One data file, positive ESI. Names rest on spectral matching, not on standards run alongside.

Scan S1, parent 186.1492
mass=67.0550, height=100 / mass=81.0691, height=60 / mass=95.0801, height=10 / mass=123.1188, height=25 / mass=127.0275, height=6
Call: Ion formula C10H20NO2+; adduct and structure open. Retention time: 17.0 min.
Peaks:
81.0691 C6H9+
67.0550 C5H7+

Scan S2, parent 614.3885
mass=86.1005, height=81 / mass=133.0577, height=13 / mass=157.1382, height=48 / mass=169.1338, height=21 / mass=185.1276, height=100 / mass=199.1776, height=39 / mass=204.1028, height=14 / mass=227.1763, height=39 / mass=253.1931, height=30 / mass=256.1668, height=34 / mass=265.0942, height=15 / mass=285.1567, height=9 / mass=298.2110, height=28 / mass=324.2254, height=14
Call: Not annotated. Retention time: 17.4 min.

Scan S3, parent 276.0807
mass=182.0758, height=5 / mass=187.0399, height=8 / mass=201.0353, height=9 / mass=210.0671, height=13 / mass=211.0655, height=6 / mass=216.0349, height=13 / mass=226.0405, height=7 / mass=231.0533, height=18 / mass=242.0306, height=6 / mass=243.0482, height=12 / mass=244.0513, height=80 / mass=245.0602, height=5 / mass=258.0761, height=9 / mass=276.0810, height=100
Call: Formula C13H13N3O2S, ion [M+H]+. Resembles Collismycin A (c1ccc(-c2cc(OC)c(SC)c(C=NO)n2)nc1) but not peak for peak; possibly an isomer. Retention time: 17.7 min.
Peaks:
276.0810 C13H14N3O2S+ precursor
244.0513 C12H10N3OS+ loss of CH4O

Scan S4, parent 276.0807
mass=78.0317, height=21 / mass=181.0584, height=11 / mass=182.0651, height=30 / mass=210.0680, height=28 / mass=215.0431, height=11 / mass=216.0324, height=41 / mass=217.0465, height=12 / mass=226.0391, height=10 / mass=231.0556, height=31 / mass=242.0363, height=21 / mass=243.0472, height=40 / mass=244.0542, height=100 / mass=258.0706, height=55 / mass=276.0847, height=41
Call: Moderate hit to Collismycin A, COc1cc(-c2ccccn2)nc(C=NO)c1SC; C13H13N3O2S as [M+H]+. The formula is firmer than the structure. Retention time: 16.6 min.
Peaks:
258.0706 C13H12N3OS+ loss of H2O
244.0542 C12H10N3OS+ loss of CH4O
242.0363 C12H8N3OS+ loss of CH6O
231.0556 C12H11N2OS+ loss of CH3NO

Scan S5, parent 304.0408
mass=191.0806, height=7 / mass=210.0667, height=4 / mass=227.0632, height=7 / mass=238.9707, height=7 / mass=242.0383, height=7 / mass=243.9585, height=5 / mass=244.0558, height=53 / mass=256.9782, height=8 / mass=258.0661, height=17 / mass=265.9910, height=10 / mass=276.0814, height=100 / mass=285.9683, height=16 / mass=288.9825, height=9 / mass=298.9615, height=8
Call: Unassigned. Retention time: 17.8 min.

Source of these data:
Source: Nocardia sp.
Mass spectrometer: 6530A Q-TOF LC/MS
Preparation in this study: Bacterial extracts at 300 ng/uL, 2 uL injection, reverse phase C18 LC, positive electrospray ionization on an Agilent 6530A Q-TOF.
Study design: Extracts of environmental Streptomyces and Nocardia actinobacterial isolates from Mexico were profiled by LC-MS/MS for natural products discovery. The design is a survey of isolates without treatment groups.
Strain: CC227C
Latitude and longitude as deposited: 26.59 N, 102.03 W
Project: Mexican Actinobacterial Isolates
MassIVE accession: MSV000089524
